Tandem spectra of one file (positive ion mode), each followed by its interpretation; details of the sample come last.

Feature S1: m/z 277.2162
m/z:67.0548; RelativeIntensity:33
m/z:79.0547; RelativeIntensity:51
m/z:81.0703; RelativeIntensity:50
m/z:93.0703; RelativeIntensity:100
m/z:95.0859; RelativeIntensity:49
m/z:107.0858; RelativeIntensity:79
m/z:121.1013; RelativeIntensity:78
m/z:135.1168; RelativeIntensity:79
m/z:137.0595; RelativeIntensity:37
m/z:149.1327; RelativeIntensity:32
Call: FA 18:3;O, C18H30O3, [M+H-H2O]+ (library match). Belongs to fatty acid. It comes off at 314 s.
Assigned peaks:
67.0548 = C5H7+
79.0547 = C6H7+
81.0703 = C6H9+
93.0703 = C7H9+
95.0859 = C7H11+
107.0858 = C8H11+
121.1013 = C9H13+
135.1168 = C10H15+
137.0595 = C8H9O2+
149.1327 = C11H17+

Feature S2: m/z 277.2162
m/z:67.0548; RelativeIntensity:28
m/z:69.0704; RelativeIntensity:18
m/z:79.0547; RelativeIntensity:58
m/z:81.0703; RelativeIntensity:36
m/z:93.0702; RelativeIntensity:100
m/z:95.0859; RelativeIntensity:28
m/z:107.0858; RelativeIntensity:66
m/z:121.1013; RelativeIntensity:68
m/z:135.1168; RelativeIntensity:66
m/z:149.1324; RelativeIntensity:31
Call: [M+H-H2O]+ of FA 18:3;O, C18H30O3; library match, given at the level the spectrum supports. Compound class: fatty acid. It comes off at 320 s.
Assigned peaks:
67.0548 = C5H7+
69.0704 = C5H9+
79.0547 = C6H7+
81.0703 = C6H9+
93.0702 = C7H9+
95.0859 = C7H11+
107.0858 = C8H11+
121.1013 = C9H13+
135.1168 = C10H15+
149.1324 = C11H17+

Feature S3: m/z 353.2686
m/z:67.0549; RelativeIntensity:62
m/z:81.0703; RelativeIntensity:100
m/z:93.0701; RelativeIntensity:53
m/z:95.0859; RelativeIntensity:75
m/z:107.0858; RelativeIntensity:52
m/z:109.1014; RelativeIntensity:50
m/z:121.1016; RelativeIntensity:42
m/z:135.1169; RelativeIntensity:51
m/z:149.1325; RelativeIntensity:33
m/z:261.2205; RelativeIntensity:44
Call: C21H36O4, seen as [M+H]+: MG 18:3. The chain is known only by its carbons and double bonds. Class: monoacylglycerol. It comes off at 331 s.
Assigned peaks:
67.0549 = C5H7+
81.0703 = C6H9+
93.0701 = C7H9+
95.0859 = C7H11+
107.0858 = C8H11+
109.1014 = C8H13+
121.1016 = C9H13+
135.1169 = C10H15+
149.1325 = C11H17+

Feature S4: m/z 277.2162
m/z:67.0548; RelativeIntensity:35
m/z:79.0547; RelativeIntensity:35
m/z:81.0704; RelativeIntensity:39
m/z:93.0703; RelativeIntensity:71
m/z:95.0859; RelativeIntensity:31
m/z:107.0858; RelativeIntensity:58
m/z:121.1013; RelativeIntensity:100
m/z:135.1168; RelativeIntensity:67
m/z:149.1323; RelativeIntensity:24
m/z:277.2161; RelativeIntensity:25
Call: C18H30O3, seen as [M+H-H2O]+: FA 18:3;O. Class: fatty acid. It comes off at 334 s.
Assigned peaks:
67.0548 = C5H7+
79.0547 = C6H7+
81.0704 = C6H9+
93.0703 = C7H9+
95.0859 = C7H11+
107.0858 = C8H11+
121.1013 = C9H13+
135.1168 = C10H15+
149.1323 = C11H17+
277.2161 = C18H29O2+ precursor

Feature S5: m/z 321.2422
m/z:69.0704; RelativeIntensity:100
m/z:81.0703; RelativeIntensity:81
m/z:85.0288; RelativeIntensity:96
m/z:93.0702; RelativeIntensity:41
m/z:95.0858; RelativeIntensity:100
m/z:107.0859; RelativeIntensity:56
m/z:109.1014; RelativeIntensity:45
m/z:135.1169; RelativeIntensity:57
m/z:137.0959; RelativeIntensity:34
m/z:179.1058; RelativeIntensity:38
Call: [M+H]+ of C20H32O3. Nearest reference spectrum Grindelic acid, CC1(CC(=O)O)CCC2(O1)C(C)=CCC1C(C)(C)CCCC12C; the fit is partial, so an isomer is as likely. Belongs to Lipids and lipid-like molecules > Prenol lipids. It comes off at 336 s.
Assigned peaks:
69.0704 = C5H9+
81.0703 = C6H9+
93.0702 = C7H9+
95.0858 = C7H11+
107.0859 = C8H11+
109.1014 = C8H13+
135.1169 = C10H15+
137.0959 = C9H13O+

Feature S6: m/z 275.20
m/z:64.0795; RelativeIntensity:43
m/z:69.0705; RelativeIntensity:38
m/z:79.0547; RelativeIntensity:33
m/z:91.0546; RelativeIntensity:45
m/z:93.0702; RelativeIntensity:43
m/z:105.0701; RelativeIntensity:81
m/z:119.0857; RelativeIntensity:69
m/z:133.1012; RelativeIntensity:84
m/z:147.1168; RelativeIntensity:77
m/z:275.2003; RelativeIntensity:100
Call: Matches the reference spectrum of FA 18:4;O: C18H28O3, ion [M+H-H2O]+. (fatty acid). It comes off at 337 s.
Assigned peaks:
69.0705 = C5H9+
79.0547 = C6H7+
91.0546 = C7H7+
93.0702 = C7H9+
105.0701 = C8H9+
119.0857 = C9H11+
133.1012 = C10H13+
147.1168 = C11H15+
275.2003 = C18H27O2+ precursor

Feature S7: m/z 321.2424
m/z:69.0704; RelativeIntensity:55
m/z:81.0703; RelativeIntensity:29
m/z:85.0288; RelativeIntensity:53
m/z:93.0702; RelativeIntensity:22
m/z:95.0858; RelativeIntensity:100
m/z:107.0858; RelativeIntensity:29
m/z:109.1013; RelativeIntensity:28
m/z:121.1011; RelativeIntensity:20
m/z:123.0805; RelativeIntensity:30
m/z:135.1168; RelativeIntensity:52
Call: [M+H]+ of C20H32O3. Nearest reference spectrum Grindelic acid, CC1=CCC2C(C)(C)CCCC2(C)C12CCC(C)(CC(=O)O)O2; the fit is partial, so an isomer is as likely. The isomer 6-Oxocativic acid (CC1=CC(=O)C2C(C)(C)CCCC2(C)C1CCC(C)CC(=O)O) fits about as well. (Lipids and lipid-like molecules / Prenol lipids). It comes off at 339 s.
Assigned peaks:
69.0704 = C5H9+
81.0703 = C6H9+
93.0702 = C7H9+
95.0858 = C7H11+
107.0858 = C8H11+
109.1013 = C8H13+
121.1011 = C9H13+
123.0805 = C8H11O+
135.1168 = C10H15+

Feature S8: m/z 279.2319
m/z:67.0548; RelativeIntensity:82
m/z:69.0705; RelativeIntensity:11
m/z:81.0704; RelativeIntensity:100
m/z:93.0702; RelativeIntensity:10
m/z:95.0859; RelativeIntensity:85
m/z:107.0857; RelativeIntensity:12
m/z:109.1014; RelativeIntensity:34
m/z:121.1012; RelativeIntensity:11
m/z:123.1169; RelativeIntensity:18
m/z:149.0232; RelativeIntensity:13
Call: [M+H-H2O]+ of FA 18:2;O, C18H32O3; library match, given at the level the spectrum supports. Compound class: fatty acid. It comes off at 340 s.
Assigned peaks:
67.0548 = C5H7+
69.0705 = C5H9+
81.0704 = C6H9+
93.0702 = C7H9+
95.0859 = C7H11+
107.0857 = C8H11+
109.1014 = C8H13+
121.1012 = C9H13+
123.1169 = C9H15+

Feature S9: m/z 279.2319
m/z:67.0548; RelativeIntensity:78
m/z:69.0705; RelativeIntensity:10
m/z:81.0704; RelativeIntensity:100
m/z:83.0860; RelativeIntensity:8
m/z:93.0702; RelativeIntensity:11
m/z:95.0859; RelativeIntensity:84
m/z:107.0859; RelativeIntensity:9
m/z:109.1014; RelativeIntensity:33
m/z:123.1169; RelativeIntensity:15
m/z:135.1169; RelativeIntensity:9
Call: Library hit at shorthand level: FA 18:2;O | C18H32O3 | [M+H-H2O]+. The places of the oxygens and of any double bond are not determined. Compound class: fatty acid. It comes off at 343 s.
Assigned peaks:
67.0548 = C5H7+
69.0705 = C5H9+
81.0704 = C6H9+
83.0860 = C6H11+
93.0702 = C7H9+
95.0859 = C7H11+
107.0859 = C8H11+
109.1014 = C8H13+
123.1169 = C9H15+
135.1169 = C10H15+

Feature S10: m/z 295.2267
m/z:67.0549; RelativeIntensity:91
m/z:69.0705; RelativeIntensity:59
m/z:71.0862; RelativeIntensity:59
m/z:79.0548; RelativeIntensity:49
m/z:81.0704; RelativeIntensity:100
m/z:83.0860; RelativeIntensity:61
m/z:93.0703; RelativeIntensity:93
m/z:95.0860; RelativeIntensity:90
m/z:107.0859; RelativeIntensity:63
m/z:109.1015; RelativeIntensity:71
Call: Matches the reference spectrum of FA 18:3;O: C18H30O3, ion [M+H]+. Only the carbons, unsaturation and extra oxygens of the chain are known. (fatty acid). It comes off at 348 s.
Assigned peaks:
67.0549 = C5H7+
69.0705 = C5H9+
71.0862 = C5H11+
79.0548 = C6H7+
81.0704 = C6H9+
83.0860 = C6H11+
93.0703 = C7H9+
95.0860 = C7H11+
107.0859 = C8H11+
109.1015 = C8H13+

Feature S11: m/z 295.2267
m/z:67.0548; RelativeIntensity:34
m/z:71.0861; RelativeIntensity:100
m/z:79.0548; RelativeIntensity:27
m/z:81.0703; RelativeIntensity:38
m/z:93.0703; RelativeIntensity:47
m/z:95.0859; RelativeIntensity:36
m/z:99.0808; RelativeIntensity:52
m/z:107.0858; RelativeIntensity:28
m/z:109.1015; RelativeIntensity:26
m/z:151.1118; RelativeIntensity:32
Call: FA 18:3;O, C18H30O3, [M+H]+ (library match). Belongs to fatty acid. It comes off at 352 s.
Assigned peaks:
67.0548 = C5H7+
71.0861 = C5H11+
79.0548 = C6H7+
81.0703 = C6H9+
93.0703 = C7H9+
95.0859 = C7H11+
99.0808 = C6H11O+
107.0858 = C8H11+
109.1015 = C8H13+
151.1118 = C10H15O+

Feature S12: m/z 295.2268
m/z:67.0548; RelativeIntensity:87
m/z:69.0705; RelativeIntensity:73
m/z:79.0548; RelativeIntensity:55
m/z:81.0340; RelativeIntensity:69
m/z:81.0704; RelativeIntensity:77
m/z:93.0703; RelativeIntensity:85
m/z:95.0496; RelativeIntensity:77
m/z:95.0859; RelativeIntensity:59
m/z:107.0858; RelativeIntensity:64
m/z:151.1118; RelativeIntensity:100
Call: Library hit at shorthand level: FA 18:3;O | C18H30O3 | [M+H]+. Only the carbons, unsaturation and extra oxygens of the chain are known. Belongs to fatty acid. It comes off at 356 s.
Assigned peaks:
67.0548 = C5H7+
69.0705 = C5H9+
79.0548 = C6H7+
81.0340 = C5H5O+
81.0704 = C6H9+
93.0703 = C7H9+
95.0496 = C6H7O+
95.0859 = C7H11+
107.0858 = C8H11+
151.1118 = C10H15O+

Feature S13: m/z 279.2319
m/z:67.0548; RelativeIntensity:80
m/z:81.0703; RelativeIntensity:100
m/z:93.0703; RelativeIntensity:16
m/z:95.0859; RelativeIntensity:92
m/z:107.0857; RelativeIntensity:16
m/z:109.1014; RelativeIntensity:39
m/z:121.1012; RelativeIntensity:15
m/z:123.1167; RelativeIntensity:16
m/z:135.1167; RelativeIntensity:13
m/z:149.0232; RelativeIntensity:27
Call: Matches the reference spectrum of FA 18:2;O: C18H32O3, ion [M+H-H2O]+. The places of the oxygens and of any double bond are not determined. Class: fatty acid. It comes off at 359 s.
Assigned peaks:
67.0548 = C5H7+
81.0703 = C6H9+
93.0703 = C7H9+
95.0859 = C7H11+
107.0857 = C8H11+
109.1014 = C8H13+
121.1012 = C9H13+
123.1167 = C9H15+
135.1167 = C10H15+

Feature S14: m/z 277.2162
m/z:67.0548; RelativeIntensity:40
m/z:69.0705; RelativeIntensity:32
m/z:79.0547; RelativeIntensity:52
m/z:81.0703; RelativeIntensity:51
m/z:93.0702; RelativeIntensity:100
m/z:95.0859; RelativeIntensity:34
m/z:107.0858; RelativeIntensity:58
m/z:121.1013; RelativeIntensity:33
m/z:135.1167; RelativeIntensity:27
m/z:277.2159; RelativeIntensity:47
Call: Lipid FA 18:4 (C18H28O2, [M+H]+), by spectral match. Belongs to fatty acid. It comes off at 361 s.
Assigned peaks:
67.0548 = C5H7+
69.0705 = C5H9+
79.0547 = C6H7+
81.0703 = C6H9+
93.0702 = C7H9+
95.0859 = C7H11+
107.0858 = C8H11+
121.1013 = C9H13+
135.1167 = C10H15+
277.2159 = C18H29O2+ precursor

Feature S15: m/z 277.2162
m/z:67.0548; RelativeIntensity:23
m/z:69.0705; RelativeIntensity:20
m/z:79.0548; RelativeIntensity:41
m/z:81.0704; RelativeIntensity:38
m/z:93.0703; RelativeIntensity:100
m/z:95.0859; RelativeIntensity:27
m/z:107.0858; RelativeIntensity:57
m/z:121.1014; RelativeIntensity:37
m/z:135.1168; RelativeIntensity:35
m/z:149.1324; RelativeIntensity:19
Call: [M+H-H2O]+ of FA 18:3;O, C18H30O3; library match, given at the level the spectrum supports. Only the carbons, unsaturation and extra oxygens of the chain are known. (fatty acid). It comes off at 368 s.
Assigned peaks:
67.0548 = C5H7+
69.0705 = C5H9+
79.0548 = C6H7+
81.0704 = C6H9+
93.0703 = C7H9+
95.0859 = C7H11+
107.0858 = C8H11+
121.1014 = C9H13+
135.1168 = C10H15+
149.1324 = C11H17+

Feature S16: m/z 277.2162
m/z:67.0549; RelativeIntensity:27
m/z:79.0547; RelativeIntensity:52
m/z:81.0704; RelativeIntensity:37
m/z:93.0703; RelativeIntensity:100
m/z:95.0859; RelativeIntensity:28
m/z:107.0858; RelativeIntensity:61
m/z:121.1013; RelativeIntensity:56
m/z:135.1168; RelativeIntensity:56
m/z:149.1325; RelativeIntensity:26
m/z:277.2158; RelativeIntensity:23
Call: C18H30O3, seen as [M+H-H2O]+: FA 18:3;O. Compound class: fatty acid. It comes off at 372 s.
Assigned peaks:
67.0549 = C5H7+
79.0547 = C6H7+
81.0704 = C6H9+
93.0703 = C7H9+
95.0859 = C7H11+
107.0858 = C8H11+
121.1013 = C9H13+
135.1168 = C10H15+
149.1325 = C11H17+
277.2158 = C18H29O2+ precursor

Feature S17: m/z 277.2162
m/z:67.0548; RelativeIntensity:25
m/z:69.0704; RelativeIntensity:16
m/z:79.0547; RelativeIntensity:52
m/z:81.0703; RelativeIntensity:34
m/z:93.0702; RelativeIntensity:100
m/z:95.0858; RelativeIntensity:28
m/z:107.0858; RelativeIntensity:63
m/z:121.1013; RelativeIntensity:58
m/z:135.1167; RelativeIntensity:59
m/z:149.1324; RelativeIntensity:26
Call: C18H30O3, seen as [M+H-H2O]+: FA 18:3;O. Only the carbons, unsaturation and extra oxygens of the chain are known. Compound class: fatty acid. It comes off at 375 s.
Assigned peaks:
67.0548 = C5H7+
69.0704 = C5H9+
79.0547 = C6H7+
81.0703 = C6H9+
93.0702 = C7H9+
95.0858 = C7H11+
107.0858 = C8H11+
121.1013 = C9H13+
135.1167 = C10H15+
149.1324 = C11H17+

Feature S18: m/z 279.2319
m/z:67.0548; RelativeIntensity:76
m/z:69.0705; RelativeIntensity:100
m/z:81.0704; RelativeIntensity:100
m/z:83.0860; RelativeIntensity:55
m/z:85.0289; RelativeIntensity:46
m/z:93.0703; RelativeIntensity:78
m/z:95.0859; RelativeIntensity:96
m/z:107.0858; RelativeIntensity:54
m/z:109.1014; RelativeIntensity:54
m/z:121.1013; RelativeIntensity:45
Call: Lipid FA 18:2;O (C18H32O3, [M+H-H2O]+), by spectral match. Belongs to fatty acid. It comes off at 379 s.
Assigned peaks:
67.0548 = C5H7+
69.0705 = C5H9+
81.0704 = C6H9+
83.0860 = C6H11+
93.0703 = C7H9+
95.0859 = C7H11+
107.0858 = C8H11+
109.1014 = C8H13+
121.1013 = C9H13+

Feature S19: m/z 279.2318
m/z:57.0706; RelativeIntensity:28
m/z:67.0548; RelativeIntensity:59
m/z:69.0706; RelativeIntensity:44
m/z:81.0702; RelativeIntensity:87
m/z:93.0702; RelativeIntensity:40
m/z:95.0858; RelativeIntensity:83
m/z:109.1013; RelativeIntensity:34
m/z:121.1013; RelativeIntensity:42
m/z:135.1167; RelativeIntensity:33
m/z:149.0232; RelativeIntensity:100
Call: C18H32O3, seen as [M+H-H2O]+: FA 18:2;O. Class: fatty acid. It comes off at 385 s.
Assigned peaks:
57.0706 = C4H9+
67.0548 = C5H7+
69.0706 = C5H9+
81.0702 = C6H9+
93.0702 = C7H9+
95.0858 = C7H11+
109.1013 = C8H13+
121.1013 = C9H13+
135.1167 = C10H15+

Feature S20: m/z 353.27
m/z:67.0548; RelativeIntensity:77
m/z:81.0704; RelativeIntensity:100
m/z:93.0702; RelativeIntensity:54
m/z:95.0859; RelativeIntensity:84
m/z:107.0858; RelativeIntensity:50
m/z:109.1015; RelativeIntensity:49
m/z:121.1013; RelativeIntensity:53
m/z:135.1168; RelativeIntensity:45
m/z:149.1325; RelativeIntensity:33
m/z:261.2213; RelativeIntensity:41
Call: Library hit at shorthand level: MG 18:3 | C21H36O4 | [M+H]+. (monoacylglycerol). It comes off at 391 s.
Assigned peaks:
67.0548 = C5H7+
81.0704 = C6H9+
93.0702 = C7H9+
95.0859 = C7H11+
107.0858 = C8H11+
109.1015 = C8H13+
121.1013 = C9H13+
135.1168 = C10H15+
149.1325 = C11H17+
261.2213 = C18H29O+ loss of C3H8O3

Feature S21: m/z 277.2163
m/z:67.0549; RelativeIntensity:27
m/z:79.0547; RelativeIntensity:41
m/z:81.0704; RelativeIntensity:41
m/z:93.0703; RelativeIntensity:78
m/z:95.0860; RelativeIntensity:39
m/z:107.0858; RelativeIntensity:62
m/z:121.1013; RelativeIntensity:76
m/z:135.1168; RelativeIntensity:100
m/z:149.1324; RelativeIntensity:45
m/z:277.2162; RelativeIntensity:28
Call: [M+H-H2O]+ of FA 18:3;O, C18H30O3; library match, given at the level the spectrum supports. Belongs to fatty acid. It comes off at 393 s.
Assigned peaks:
67.0549 = C5H7+
79.0547 = C6H7+
81.0704 = C6H9+
93.0703 = C7H9+
95.0860 = C7H11+
107.0858 = C8H11+
121.1013 = C9H13+
135.1168 = C10H15+
149.1324 = C11H17+
277.2162 = C18H29O2+ precursor

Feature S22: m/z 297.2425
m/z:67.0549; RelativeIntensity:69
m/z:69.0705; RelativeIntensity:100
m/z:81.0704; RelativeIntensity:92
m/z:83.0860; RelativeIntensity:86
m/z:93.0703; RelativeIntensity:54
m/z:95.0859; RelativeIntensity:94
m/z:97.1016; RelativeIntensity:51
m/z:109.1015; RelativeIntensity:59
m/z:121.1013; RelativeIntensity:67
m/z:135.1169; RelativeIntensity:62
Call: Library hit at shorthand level: FA 18:2;O | C18H32O3 | [M+H]+. Compound class: fatty acid. It comes off at 395 s.
Assigned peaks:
67.0549 = C5H7+
69.0705 = C5H9+
81.0704 = C6H9+
83.0860 = C6H11+
93.0703 = C7H9+
95.0859 = C7H11+
97.1016 = C7H13+
109.1015 = C8H13+
121.1013 = C9H13+
135.1169 = C10H15+

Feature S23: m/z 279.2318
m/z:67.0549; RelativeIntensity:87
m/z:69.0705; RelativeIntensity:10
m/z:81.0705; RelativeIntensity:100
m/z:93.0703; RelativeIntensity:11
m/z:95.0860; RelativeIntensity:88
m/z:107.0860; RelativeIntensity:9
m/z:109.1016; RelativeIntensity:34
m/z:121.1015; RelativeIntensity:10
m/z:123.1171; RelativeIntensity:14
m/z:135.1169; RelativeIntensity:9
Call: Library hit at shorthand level: FA 18:3 | C18H30O2 | [M+H]+. Class: fatty acid. It comes off at 397 s.
Assigned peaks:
67.0549 = C5H7+
69.0705 = C5H9+
81.0705 = C6H9+
93.0703 = C7H9+
95.0860 = C7H11+
107.0860 = C8H11+
109.1016 = C8H13+
121.1015 = C9H13+
123.1171 = C9H15+
135.1169 = C10H15+

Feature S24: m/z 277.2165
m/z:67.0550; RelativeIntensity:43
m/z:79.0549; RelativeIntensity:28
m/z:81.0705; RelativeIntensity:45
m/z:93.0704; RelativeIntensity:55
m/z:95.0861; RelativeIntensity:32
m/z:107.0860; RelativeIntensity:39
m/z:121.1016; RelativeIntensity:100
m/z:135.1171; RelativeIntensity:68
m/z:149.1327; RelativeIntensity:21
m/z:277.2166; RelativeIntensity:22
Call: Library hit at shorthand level: FA 18:3;O | C18H30O3 | [M+H-H2O]+. Compound class: fatty acid. It comes off at 409 s.
Assigned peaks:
67.0550 = C5H7+
79.0549 = C6H7+
81.0705 = C6H9+
93.0704 = C7H9+
95.0861 = C7H11+
107.0860 = C8H11+
121.1016 = C9H13+
135.1171 = C10H15+
149.1327 = C11H17+
277.2166 = C18H29O2+ precursor

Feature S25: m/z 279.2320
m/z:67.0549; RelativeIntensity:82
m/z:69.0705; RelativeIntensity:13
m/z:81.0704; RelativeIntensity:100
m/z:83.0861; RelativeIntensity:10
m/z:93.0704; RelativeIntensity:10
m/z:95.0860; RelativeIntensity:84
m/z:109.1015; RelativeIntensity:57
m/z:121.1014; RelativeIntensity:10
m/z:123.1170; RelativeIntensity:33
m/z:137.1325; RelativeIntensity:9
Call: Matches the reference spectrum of FA 18:2;O: C18H32O3, ion [M+H-H2O]+. (fatty acid). It comes off at 413 s.
Assigned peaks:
67.0549 = C5H7+
69.0705 = C5H9+
81.0704 = C6H9+
83.0861 = C6H11+
93.0704 = C7H9+
95.0860 = C7H11+
109.1015 = C8H13+
121.1014 = C9H13+
123.1170 = C9H15+
137.1325 = C10H17+

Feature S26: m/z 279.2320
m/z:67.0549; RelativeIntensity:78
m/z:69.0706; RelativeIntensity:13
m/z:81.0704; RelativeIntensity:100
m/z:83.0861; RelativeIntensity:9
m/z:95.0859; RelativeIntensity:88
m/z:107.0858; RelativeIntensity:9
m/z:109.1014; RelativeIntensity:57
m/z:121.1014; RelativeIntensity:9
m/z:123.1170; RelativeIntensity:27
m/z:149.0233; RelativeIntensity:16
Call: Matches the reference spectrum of FA 18:2;O: C18H32O3, ion [M+H-H2O]+. (fatty acid). It comes off at 417 s.
Assigned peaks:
67.0549 = C5H7+
69.0706 = C5H9+
81.0704 = C6H9+
83.0861 = C6H11+
95.0859 = C7H11+
107.0858 = C8H11+
109.1014 = C8H13+
121.1014 = C9H13+
123.1170 = C9H15+

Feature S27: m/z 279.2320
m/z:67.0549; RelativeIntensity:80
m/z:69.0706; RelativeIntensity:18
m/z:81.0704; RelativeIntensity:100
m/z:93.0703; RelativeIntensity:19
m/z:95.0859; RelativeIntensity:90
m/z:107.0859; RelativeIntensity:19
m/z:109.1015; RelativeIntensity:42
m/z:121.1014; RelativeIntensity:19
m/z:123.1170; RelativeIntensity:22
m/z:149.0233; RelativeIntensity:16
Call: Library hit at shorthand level: FA 18:2;O | C18H32O3 | [M+H-H2O]+. Belongs to fatty acid. It comes off at 421 s.
Assigned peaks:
67.0549 = C5H7+
69.0706 = C5H9+
81.0704 = C6H9+
93.0703 = C7H9+
95.0859 = C7H11+
107.0859 = C8H11+
109.1015 = C8H13+
121.1014 = C9H13+
123.1170 = C9H15+

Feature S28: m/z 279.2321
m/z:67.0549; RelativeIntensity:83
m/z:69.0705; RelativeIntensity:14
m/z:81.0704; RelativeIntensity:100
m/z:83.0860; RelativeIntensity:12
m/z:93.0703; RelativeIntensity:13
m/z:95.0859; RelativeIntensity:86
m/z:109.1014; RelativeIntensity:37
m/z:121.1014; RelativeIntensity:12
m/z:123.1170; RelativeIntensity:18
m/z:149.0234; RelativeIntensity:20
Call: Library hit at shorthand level: FA 18:2;O | C18H32O3 | [M+H-H2O]+. (fatty acid). It comes off at 425 s.
Assigned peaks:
67.0549 = C5H7+
69.0705 = C5H9+
81.0704 = C6H9+
83.0860 = C6H11+
93.0703 = C7H9+
95.0859 = C7H11+
109.1014 = C8H13+
121.1014 = C9H13+
123.1170 = C9H15+

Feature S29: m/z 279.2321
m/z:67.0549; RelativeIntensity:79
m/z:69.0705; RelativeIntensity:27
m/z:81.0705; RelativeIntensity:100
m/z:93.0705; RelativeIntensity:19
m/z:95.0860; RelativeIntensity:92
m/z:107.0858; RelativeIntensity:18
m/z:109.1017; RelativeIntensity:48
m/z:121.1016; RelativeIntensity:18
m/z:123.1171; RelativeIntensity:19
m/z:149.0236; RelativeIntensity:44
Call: [M+H-H2O]+ of FA 18:2;O, C18H32O3; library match, given at the level the spectrum supports. Class: fatty acid. It comes off at 428 s.
Assigned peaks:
67.0549 = C5H7+
69.0705 = C5H9+
81.0705 = C6H9+
93.0705 = C7H9+
95.0860 = C7H11+
107.0858 = C8H11+
109.1017 = C8H13+
121.1016 = C9H13+
123.1171 = C9H15+

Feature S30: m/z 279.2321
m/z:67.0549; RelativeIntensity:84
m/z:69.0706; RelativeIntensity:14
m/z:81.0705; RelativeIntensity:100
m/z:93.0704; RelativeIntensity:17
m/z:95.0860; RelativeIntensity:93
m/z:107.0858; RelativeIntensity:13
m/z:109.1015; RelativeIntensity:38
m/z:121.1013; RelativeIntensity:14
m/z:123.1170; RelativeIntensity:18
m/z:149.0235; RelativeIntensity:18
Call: Lipid FA 18:2;O (C18H32O3, [M+H-H2O]+), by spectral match. Compound class: fatty acid. It comes off at 432 s.
Assigned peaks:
67.0549 = C5H7+
69.0706 = C5H9+
81.0705 = C6H9+
93.0704 = C7H9+
95.0860 = C7H11+
107.0858 = C8H11+
109.1015 = C8H13+
121.1013 = C9H13+
123.1170 = C9H15+

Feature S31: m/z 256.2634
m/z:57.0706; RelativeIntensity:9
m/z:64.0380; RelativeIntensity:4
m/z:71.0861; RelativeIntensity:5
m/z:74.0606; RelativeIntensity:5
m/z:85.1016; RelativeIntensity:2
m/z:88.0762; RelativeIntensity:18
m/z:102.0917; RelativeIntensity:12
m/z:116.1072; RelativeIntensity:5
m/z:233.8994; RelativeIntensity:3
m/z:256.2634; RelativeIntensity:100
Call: Level 2: Palmitamide | C16H33NO | [M+H]+ | CCCCCCCCCCCCCCCC(N)=O The spectrum does not place double bonds or branches. (Lipids and lipid-like molecules / Fatty Acyls). It comes off at 434 s.
Assigned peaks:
57.0706 = C4H9+
71.0861 = C5H11+
74.0606 = C3H8NO+
85.1016 = C6H13+
88.0762 = C4H10NO+
102.0917 = C5H12NO+
116.1072 = C6H14NO+
256.2634 = C16H34NO+ precursor

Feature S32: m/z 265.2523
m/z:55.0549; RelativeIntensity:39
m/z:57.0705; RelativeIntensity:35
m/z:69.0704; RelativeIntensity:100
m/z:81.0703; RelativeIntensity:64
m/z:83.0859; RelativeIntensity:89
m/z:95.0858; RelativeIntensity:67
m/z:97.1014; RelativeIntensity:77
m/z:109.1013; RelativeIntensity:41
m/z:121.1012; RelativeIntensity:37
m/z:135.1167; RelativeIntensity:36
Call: [M+H-H2O]+ of FA 18:1, C18H34O2; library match, given at the level the spectrum supports. The chain is known only by its carbons and double bonds. (fatty acid). It comes off at 436 s.
Assigned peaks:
55.0549 = C4H7+
57.0705 = C4H9+
69.0704 = C5H9+
81.0703 = C6H9+
83.0859 = C6H11+
95.0858 = C7H11+
97.1014 = C7H13+
109.1013 = C8H13+
121.1012 = C9H13+
135.1167 = C10H15+

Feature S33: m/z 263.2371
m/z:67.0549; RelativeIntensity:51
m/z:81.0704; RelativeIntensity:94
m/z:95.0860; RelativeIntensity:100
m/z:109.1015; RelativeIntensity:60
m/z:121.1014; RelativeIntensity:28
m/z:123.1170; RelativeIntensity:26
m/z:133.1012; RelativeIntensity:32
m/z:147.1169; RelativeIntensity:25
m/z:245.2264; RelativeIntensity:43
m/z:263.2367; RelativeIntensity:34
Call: Lipid FA 18:2 (C18H32O2, [M+H-H2O]+), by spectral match. Compound class: fatty acid. It comes off at 440 s.
Assigned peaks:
81.0704 = C6H9+
95.0860 = C7H11+
109.1015 = C8H13+
121.1014 = C9H13+
123.1170 = C9H15+
133.1012 = C10H13+
147.1169 = C11H15+
245.2264 = C18H29+ loss of H2O
263.2367 = C18H31O+ precursor

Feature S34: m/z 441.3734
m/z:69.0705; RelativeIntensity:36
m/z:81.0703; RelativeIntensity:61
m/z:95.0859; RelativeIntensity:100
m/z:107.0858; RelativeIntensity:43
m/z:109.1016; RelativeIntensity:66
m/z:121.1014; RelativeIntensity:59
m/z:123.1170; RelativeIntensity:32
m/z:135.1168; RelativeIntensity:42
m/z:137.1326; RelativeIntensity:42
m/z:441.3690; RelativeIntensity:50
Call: Putatively 22-Hydoxy-2-hopen-1-one (C30H48O2, [M+H]+): CC(C)(O)C1CCC2(C)C1CCC1(C)C2CCC2C3(C)C(=O)C=CC(C)(C)C3CCC21C. It comes off at 444 s.
Assigned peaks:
69.0705 = C5H9+
81.0703 = C6H9+
95.0859 = C7H11+
107.0858 = C8H11+
109.1016 = C8H13+
121.1014 = C9H13+
123.1170 = C9H15+
135.1168 = C10H15+
137.1326 = C10H17+
441.3690 = C30H49O2+ precursor

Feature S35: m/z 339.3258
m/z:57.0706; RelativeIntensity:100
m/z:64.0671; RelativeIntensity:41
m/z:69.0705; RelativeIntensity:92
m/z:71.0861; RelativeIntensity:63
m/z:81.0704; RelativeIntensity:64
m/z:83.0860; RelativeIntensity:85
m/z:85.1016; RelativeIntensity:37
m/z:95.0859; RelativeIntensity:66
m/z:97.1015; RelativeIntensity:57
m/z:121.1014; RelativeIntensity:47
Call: [M+H]+ of FA 22:1, C22H42O2; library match, given at the level the spectrum supports. Compound class: fatty acid. It comes off at 457 s.
Assigned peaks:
57.0706 = C4H9+
69.0705 = C5H9+
71.0861 = C5H11+
81.0704 = C6H9+
83.0860 = C6H11+
85.1016 = C6H13+
95.0859 = C7H11+
97.1015 = C7H13+
121.1014 = C9H13+

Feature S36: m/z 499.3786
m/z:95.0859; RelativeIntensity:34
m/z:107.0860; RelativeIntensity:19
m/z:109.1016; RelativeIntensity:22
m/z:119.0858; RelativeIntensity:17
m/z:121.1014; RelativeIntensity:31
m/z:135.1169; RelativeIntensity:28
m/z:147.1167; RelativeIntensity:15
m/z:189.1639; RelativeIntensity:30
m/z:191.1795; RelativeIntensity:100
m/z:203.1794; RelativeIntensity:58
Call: [M+H]+, C32H50O4, C1CC(OC(C)=O)C(C)(C)C2CCC3(C)C(CC=C4C5C(C)C(C)CCC5(C(=O)O)CCC43C)C12C, Ursolic acid 3-acetate [level 2] Could also be Oleanolic acid 3-acetate (CC(=O)OC1CCC2(C)C(CCC3(C)C2CC=C2C4CC(C)(C)CCC4(C(=O)O)CCC23C)C1(C)C). (Lipids and lipid-like molecules > Prenol lipids). It comes off at 465 s.
Assigned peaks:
95.0859 = C7H11+
107.0860 = C8H11+
109.1016 = C8H13+
119.0858 = C9H11+
121.1014 = C9H13+
135.1169 = C10H15+
147.1167 = C11H15+
189.1639 = C14H21+
191.1795 = C14H23+
203.1794 = C15H23+

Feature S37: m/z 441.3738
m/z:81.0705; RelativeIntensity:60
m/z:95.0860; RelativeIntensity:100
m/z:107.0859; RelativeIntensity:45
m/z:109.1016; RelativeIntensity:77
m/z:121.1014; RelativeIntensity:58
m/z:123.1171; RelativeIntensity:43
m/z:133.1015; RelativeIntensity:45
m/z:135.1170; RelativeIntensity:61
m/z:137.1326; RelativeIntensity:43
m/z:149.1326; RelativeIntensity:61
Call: [M+H]+ of C30H48O2. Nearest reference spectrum 22-Hydoxy-2-hopen-1-one, CC(C)(O)C1CCC2(C)C1CCC1(C)C2CCC2C3(C)C(=O)C=CC(C)(C)C3CCC21C; the fit is partial, so an isomer is as likely. It comes off at 471 s.
Assigned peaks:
81.0705 = C6H9+
95.0860 = C7H11+
107.0859 = C8H11+
109.1016 = C8H13+
121.1014 = C9H13+
123.1171 = C9H15+
133.1015 = C10H13+
135.1170 = C10H15+
137.1326 = C10H17+
149.1326 = C11H17+

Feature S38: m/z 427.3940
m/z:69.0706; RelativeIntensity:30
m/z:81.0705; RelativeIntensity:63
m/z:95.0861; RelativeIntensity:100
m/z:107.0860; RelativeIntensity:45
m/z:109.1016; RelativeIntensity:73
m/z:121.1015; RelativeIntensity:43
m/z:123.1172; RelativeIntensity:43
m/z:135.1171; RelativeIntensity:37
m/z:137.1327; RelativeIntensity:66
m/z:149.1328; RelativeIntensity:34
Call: Tentative: lanosterol (C30H50O, [M+H]+), CC(C)=CCCC(C)C1CCC2(C)C3=C(CCC12C)C1(C)CCC(O)C(C)(C)C1CC3, or a close isomer. (Lipids and lipid-like molecules > Prenol lipids). It comes off at 473 s.
Assigned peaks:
69.0706 = C5H9+
81.0705 = C6H9+
95.0861 = C7H11+
107.0860 = C8H11+
109.1016 = C8H13+
121.1015 = C9H13+
123.1172 = C9H15+
135.1171 = C10H15+
137.1327 = C10H17+
149.1328 = C11H17+

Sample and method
Organism: Euphorbiaceae
Instrument: Q-Exactive Plus
Preparation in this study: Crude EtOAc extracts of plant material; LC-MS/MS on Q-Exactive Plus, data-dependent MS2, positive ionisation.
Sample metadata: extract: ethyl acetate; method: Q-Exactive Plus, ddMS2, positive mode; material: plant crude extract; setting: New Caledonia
Title: New Caledonian Euphorbiaceae part2
